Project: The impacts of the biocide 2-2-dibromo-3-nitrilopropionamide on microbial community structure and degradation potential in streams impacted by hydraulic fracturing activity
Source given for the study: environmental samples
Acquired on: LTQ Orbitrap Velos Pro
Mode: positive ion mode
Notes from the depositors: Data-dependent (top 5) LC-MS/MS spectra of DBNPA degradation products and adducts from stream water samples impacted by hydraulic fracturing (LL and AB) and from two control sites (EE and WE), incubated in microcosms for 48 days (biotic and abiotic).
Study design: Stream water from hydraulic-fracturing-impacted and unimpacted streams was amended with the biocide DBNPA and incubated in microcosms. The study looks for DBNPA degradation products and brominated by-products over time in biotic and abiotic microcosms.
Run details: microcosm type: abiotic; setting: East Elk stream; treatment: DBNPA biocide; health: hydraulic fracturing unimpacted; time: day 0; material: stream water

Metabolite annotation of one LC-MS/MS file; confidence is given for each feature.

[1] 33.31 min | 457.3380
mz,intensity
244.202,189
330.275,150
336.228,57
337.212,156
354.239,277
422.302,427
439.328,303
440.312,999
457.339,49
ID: Fragment formulas: 440.312 C23H42N3O5+, 439.328 C23H43N4O4+, 422.302 C23H40N3O4+, 354.239 C18H32N3O4+, 330.275 C17H36N3O3+, 244.202 C12H26N3O2+. Ion C23H45N4O5+, likely [M+H]+ of C23H44N4O5; structure open. Confidence 0.90.

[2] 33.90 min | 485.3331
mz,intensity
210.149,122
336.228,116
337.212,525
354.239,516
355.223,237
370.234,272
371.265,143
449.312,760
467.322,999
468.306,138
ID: Ion C24H45N4O6+, likely [M+H]+ of C24H44N4O6; structure open. Confidence 0.94.

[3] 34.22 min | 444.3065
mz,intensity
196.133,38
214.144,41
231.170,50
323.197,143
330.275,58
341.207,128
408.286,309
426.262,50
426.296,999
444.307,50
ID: Ion C22H42N3O6+, likely [M+H]+ of C22H41N3O6; structure open. Confidence 0.93.

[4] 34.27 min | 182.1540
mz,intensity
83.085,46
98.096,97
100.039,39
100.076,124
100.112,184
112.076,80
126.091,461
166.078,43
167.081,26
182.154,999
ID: Ion C11H20NO+, likely [M+H]+ of C11H19NO; structure open. Confidence 0.90.

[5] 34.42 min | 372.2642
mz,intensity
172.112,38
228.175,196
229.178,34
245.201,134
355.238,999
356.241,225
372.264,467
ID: Assigned ions: 355.238 C22H31N2O2+, 245.201 C16H25N2+, 228.175 C16H22N+. Ion C22H34N3O2+, likely [M+H]+ of C22H33N3O2; structure open. Confidence 0.83.

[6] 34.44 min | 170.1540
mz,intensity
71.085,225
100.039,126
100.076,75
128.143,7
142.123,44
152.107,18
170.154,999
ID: Fragments: 142.123 C8H16NO+, 100.076 C5H10NO+, 71.085 C5H11+. Ion C10H20NO+, likely [M+H]+ of C10H19NO; structure open. Confidence 0.95.

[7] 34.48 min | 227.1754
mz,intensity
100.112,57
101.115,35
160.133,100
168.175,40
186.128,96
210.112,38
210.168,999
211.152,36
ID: No confident match or formula.

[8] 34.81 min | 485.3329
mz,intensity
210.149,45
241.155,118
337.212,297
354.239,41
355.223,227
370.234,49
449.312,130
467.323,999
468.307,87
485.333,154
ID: Fragment formulas: 467.323 C24H43N4O5+, 449.312 C24H41N4O4+, 355.223 C18H31N2O5+, 337.212 C18H29N2O4+. Ion C24H45N4O6+, likely [M+H]+ of C24H44N4O6; structure open. Confidence 0.94.

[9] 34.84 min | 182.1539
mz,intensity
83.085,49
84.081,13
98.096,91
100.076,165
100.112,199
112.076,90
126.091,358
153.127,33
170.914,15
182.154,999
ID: Fragments: 126.091 C7H12NO+, 112.076 C6H10NO+, 100.112 C6H14N+, 100.076 C5H10NO+, 98.096 C6H12N+, 83.085 C6H11+. Ion C11H20NO+, likely [M+H]+ of C11H19NO; structure open. Confidence 0.91.

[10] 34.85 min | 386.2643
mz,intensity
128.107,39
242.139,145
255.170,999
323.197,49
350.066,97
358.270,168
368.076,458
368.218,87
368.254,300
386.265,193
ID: Ion C19H36N3O5+, likely [M+H]+ of C19H35N3O5; structure open. Confidence 0.99.

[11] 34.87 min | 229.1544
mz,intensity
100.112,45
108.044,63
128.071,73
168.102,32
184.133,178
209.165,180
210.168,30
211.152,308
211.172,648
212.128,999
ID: The ion is C11H21N2O3+. Confidence 0.94.

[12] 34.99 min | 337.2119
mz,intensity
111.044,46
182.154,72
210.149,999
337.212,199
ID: Ion C18H29N2O4+, likely [M+H]+ of C18H28N2O4; structure open. Confidence 0.74.

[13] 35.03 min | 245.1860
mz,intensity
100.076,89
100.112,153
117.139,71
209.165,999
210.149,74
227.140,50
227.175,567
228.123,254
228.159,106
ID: Assigned ions: 228.159 C12H22NO3+, 227.175 C12H23N2O2+, 209.165 C12H21N2O+, 100.112 C6H14N+. Ion C12H25N2O3+, likely [M+H]+ of C12H24N2O3; structure open. Confidence 0.95.
Ranked candidates for C12H24N2O3 [M+H]+: 6-(6-aminohexylamino)-6-oxohexanoic acid, NCCCCCCNC(=O)CCCCC(=O)O (in silico), p=0.14 | not listed, p=0.86

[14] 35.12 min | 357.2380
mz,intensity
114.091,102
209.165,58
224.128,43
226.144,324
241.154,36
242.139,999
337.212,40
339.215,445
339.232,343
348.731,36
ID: Ion C18H33N2O5+, likely [M+H]+ of C18H32N2O5; structure open. Confidence 0.93.

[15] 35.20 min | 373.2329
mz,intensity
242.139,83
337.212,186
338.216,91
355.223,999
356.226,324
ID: Peaks explained: 355.223 C18H31N2O5+, 337.212 C18H29N2O4+, 242.139 C12H20NO4+. Ion C18H33N2O6+, likely [M+H]+ of C18H32N2O6; structure open. Confidence 0.97.
Ranked candidates for C18H32N2O6 [M+H]+: O=C(O)CCCCC(=O)NCCCCCCNC(=O)CCCCC(=O)O, p=0.23 | O=C(O)CCCCCNC(=O)CCCCCNC(=O)CCCCC(=O)O (in silico), p=0.13 | not listed, p=0.64

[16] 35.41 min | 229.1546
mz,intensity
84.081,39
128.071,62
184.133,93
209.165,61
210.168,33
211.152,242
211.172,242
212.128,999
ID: The ion is C11H21N2O3+. Confidence 0.94.

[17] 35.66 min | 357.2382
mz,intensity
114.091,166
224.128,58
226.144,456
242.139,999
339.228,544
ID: Ion C18H33N2O5+, likely [M+H]+ of C18H32N2O5; structure open. Confidence 0.94.

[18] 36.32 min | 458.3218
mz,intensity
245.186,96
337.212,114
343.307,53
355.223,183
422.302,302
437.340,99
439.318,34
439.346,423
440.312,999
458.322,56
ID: Peaks explained: 440.312 C23H42N3O5+, 422.302 C23H40N3O4+. Ion C23H44N3O6+, likely [M+H]+ of C23H43N3O6; structure open. Confidence 0.96.

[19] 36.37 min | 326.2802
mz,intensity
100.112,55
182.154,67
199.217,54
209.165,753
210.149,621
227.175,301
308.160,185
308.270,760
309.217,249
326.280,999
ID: The ion is C18H36N3O2+. Confidence 0.99.
Ranked candidates for C18H35N3O2 [M+H]+: O=C1CCCCC(=O)NCCCCCCNCCCCCCN1 (in silico), p=0.14 | not listed, p=0.86

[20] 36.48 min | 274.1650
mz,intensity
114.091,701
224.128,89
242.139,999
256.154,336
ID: Peaks explained: 256.154 C13H22NO4+, 242.139 C12H20NO4+, 224.128 C12H18NO3+, 114.091 C6H12NO+. Ion C13H24NO5+, likely [M+H]+ of C13H23NO5; structure open. Confidence 0.98.
Ranked candidates for C13H23NO5 [M+H]+: O=C(O)CCCCCNC(=O)CCCCCC(=O)O (in silico), p=0.11 | 6-[(6-methoxy-6-oxohexyl)amino]-6-oxohexanoic acid, COC(=O)CCCCCNC(=O)CCCCC(=O)O, p=0.10 | not listed, p=0.79

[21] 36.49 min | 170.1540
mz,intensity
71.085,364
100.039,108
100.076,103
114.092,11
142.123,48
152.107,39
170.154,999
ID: Assigned ions: 142.123 C8H16NO+, 100.076 C5H10NO+, 71.085 C5H11+. Ion C10H20NO+, likely [M+H]+ of C10H19NO; structure open. Confidence 0.95.

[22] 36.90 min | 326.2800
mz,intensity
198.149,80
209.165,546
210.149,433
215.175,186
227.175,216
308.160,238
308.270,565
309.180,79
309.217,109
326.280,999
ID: The ion is C18H36N3O2+. Confidence 0.99.
Ranked candidates for C18H35N3O2 [M+H]+: O=C1CCCCC(=O)NCCCCCCNCCCCCCN1 (in silico), p=0.14 | not listed, p=0.86

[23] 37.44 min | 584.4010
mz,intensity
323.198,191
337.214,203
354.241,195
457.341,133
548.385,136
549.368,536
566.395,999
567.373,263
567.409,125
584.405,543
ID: Peaks explained: 567.373 C29H51N4O7+, 566.395 C29H52N5O6+, 549.368 C29H49N4O6+, 337.214 C18H29N2O4+, 323.198 C17H27N2O4+. Ion C29H54N5O7+, likely [M+H]+ of C29H53N5O7; structure open. Class: Fatty Acyls. Confidence 0.97.

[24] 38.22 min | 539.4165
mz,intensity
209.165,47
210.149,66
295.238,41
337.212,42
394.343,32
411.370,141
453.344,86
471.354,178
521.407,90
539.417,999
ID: Fragment formulas: 521.407 C29H53N4O4+, 471.354 C24H47N4O5+, 453.344 C24H45N4O4+, 411.370 C23H47N4O2+, 210.149 C12H20NO2+, 209.165 C12H21N2O+. Ion C29H55N4O5+, likely [M+H]+ of C29H54N4O5; structure open. Confidence 0.92.

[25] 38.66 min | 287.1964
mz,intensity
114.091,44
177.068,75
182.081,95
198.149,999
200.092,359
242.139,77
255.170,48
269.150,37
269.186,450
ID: Ion C14H27N2O4+, likely [M+H]+ of C14H26N2O4; structure open. Class: Carboxylic acids and derivatives. Confidence 0.93.

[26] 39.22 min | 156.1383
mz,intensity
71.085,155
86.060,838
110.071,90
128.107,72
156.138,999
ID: Ion C9H18NO+, likely [M+H]+ of C9H17NO; structure open. Confidence 0.95.
Ranked candidates for C9H17NO [M+H]+: N-(2-methylbutyl)cyclopropanecarboxamide, CCC(C)CNC(=O)C1CC1, p=0.13 | N-(2-methylbutyl)but-2-enamide, CC=CC(=O)NCC(C)CC, p=0.13 | not listed, p=0.74

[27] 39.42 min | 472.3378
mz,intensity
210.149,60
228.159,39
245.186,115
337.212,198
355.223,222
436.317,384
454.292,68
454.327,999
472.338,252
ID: Assigned ions: 454.327 C24H44N3O5+, 436.317 C24H42N3O4+, 355.223 C18H31N2O5+, 245.186 C12H25N2O3+. Ion C24H46N3O6+, likely [M+H]+ of C24H45N3O6; structure open. Confidence 0.91.

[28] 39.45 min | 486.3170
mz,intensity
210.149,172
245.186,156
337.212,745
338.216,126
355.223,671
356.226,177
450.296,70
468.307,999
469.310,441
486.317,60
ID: Ion C24H44N3O7+, likely [M+H]+ of C24H43N3O7; structure open. Confidence 0.99.
Ranked candidates for C24H43N3O7 [M+H]+: O=C(O)CCCCCNC(=O)CCCCCNC(=O)CCCCCNC(=O)CCCCC(=O)O, p=0.37 | not listed, p=0.63

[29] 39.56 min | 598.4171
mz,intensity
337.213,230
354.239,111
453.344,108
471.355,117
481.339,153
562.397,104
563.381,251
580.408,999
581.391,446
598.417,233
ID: Fragments: 581.391 C30H53N4O7+, 580.408 C30H54N5O6+, 563.381 C30H51N4O6+, 481.339 C25H45N4O5+, 471.355 C24H47N4O5+, 337.213 C18H29N2O4+. Ion C30H56N5O7+, likely [M+H]+ of C30H55N5O7; structure open. Class: Fatty Acyls. Confidence 0.92.

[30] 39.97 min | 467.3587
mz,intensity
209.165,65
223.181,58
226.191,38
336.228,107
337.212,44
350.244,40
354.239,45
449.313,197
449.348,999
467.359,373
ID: Ion C25H47N4O4+, likely [M+H]+ of C25H46N4O4; structure open. Class: Lactams. Confidence 0.94.
Ranked candidates for C25H46N4O4 [M+H]+: O=C1CCCCCC(=O)NCCCCCCNC(=O)CCCCC(=O)NCCCCCCN1 (in silico), p=0.07 | O=C1CCCCC(=O)NCCCCCCNC(=O)CCCCC(=O)NCCCCCCCN1 (in silico), p=0.03 | not listed, p=0.90

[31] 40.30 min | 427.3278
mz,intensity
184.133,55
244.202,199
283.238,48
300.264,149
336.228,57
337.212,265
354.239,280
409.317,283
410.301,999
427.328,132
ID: Ion C22H43N4O4+, likely [M+H]+ of C22H42N4O4; structure open. Confidence 0.99.

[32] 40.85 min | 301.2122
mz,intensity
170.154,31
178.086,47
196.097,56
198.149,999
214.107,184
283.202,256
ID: Assigned ions: 283.202 C15H27N2O3+, 214.107 C10H16NO4+, 198.149 C11H20NO2+. Ion C15H29N2O4+, likely [M+H]+ of C15H28N2O4; structure open. Confidence 0.95.

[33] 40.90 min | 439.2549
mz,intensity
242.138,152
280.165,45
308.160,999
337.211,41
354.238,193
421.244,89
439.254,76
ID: The ion is C21H35N4O6+. Confidence 0.94.

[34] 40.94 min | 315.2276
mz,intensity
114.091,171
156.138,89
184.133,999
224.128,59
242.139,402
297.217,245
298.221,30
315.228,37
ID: Ion C16H31N2O4+, likely [M+H]+ of C16H30N2O4; structure open. Class: Fatty Acyls. Confidence 0.95.
Ranked candidates for C16H30N2O4 [M+H]+: CCCCNC(=O)CCCCC(=O)NCCCCCC(=O)O (in silico), p=0.21 | not listed, p=0.79

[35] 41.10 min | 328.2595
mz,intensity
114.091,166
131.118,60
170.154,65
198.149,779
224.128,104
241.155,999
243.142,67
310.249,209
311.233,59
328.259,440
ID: Ion C17H34N3O3+, likely [M+H]+ of C17H33N3O3; structure open. Confidence 0.94.

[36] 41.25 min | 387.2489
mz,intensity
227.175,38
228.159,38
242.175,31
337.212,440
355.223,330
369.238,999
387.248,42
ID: Ion C19H35N2O6+, likely [M+H]+ of C19H34N2O6; structure open. Confidence 0.99.
Ranked candidates for C19H34N2O6 [M+H]+: COC(=O)CCCCC(=O)NCCCCCCNC(=O)CCCCC(=O)O (in silico), p=0.14 | not listed, p=0.86

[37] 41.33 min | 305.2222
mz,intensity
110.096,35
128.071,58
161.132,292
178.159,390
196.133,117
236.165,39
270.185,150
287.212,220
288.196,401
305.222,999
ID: Ion C18H29N2O2+, likely [M+H]+ of C18H28N2O2; structure open. Confidence 0.86.

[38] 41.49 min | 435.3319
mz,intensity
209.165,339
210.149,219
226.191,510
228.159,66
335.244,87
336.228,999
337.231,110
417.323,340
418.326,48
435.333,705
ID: The ion is C24H43N4O3+. This ion alone may not settle the call. Confidence 0.95.
